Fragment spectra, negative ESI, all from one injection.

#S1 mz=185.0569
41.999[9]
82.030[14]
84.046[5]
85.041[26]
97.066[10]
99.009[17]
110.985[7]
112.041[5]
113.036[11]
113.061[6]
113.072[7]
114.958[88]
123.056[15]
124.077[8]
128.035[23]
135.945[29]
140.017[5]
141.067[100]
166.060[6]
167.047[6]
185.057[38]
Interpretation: Fragments: 141.067 C6H9N2O2-, 128.035 C5H6NO3-, 99.009 C4H3O3-, 85.041 C3H5N2O-. Likely formula C7H10N2O4 ([M-H]-, ion C7H9N2O4-). It comes off at 221 s. Collision energy 30.

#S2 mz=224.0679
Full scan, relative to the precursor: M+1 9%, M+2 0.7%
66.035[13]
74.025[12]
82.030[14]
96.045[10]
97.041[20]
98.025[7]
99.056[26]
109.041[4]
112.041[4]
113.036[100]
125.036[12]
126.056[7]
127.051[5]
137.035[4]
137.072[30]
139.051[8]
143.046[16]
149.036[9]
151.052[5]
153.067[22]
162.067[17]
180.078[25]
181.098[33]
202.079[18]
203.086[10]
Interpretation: Fragments: 180.078 C8H10N3O2-, 137.072 C7H9N2O-, 113.036 C4H5N2O2-, 99.056 C4H7N2O-. Likely formula C9H11N3O4 ([M-H]-, ion C9H10N3O4-). Likely class: Carboxylic acids and derivatives. It comes off at 224 s. Collision energy 30.

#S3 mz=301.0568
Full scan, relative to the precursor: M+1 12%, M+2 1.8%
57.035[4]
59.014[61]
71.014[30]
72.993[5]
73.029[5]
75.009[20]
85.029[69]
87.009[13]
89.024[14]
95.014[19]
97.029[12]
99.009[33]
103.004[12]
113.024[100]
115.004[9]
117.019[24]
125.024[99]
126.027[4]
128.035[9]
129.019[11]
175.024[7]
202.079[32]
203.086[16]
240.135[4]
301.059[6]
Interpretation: Main product ions: 125.024 C6H5O3-, 113.024 C5H5O3-. Likely formula C12H14O9 ([M-H]-, ion C12H13O9-). Likely class: Organooxygen compounds. It comes off at 223 s. Collision energy 30.
Ranked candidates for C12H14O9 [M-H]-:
  O=C(O)C1OC(Oc2ccc(O)cc2O)C(O)C(O)C1O: 0.11
  O=C(O)C1OC(Oc2cc(O)cc(O)c2)C(O)C(O)C1O: 0.08
  Cc1occc(=O)c1OC1OC(C(=O)O)C(O)C(O)C1O (in silico): 0.03
  not listed: 0.78

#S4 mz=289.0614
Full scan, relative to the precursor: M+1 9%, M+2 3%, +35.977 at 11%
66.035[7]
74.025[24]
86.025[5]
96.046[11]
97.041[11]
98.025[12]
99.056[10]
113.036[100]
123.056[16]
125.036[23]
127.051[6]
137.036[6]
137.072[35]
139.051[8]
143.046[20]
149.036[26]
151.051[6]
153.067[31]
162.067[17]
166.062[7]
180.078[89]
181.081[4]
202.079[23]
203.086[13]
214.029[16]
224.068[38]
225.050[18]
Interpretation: Likely formula C9H14N4O5S ([M-H]-, ion C9H13N4O5S-). Likely class: Carboxylic acids and derivatives. It comes off at 224 s. Collision energy 30.

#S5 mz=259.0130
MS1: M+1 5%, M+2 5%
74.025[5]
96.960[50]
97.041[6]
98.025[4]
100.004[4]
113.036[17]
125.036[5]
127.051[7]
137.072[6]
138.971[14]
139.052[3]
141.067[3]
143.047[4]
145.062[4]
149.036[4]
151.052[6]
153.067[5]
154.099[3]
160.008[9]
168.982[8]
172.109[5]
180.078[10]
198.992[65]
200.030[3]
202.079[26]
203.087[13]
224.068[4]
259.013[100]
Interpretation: Fragment formulas: 198.992 C4H7O7S-, 138.971 C2H3O5S-, 96.960 HO4S-. Composition C6H11O9S-; not identified further. It comes off at 225 s. Collision energy 30.

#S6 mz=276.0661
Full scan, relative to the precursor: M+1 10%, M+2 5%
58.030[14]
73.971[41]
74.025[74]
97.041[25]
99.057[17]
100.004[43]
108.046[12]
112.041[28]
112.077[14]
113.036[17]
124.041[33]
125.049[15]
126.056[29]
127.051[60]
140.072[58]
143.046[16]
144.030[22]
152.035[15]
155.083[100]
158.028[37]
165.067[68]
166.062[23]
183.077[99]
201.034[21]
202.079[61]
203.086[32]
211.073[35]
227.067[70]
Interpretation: Fragment formulas: 227.067 C9H11N2O5-, 183.077 C8H11N2O3-, 165.067 C8H9N2O2-, 155.083 C7H11N2O2-, 127.051 C5H7N2O2-, 74.025 C2H4NO2-. Likely formula C9H15N3O5S ([M-H]-, ion C9H14N3O5S-). Likely class: Carboxylic acids and derivatives. It comes off at 221 s. Collision energy 30.

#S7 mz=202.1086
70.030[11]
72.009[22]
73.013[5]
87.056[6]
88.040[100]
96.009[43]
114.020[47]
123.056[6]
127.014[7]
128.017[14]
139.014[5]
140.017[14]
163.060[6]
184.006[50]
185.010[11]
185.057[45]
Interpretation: Peaks explained: 114.020 C4H4NO3-, 96.009 C4H2NO2-, 88.040 C3H6NO2-, 72.009 C2H2NO2-, 70.030 C3H4NO-. Composition C9H16NO4-; not identified further. Likely class: Carboxylic acids and derivatives. It comes off at 226 s. Collision energy 30.

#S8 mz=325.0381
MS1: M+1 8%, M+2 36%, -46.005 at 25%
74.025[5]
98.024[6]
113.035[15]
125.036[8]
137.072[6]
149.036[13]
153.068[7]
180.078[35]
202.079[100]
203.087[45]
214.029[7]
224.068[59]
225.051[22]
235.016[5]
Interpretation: Composition C9H14ClN4O5S-; not identified further. Another ion of the same compound would help confirm this. It comes off at 225 s. Collision energy 30.

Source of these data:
Instrument: Thermo Orbitrap Exploris 120
Run details: run type: pooled QC; chromatography: HILIC; ACQUITY UPLC BEH Amide (150 x 2.1 mm, 1.7 μm); material: Tumor cells
Dataset: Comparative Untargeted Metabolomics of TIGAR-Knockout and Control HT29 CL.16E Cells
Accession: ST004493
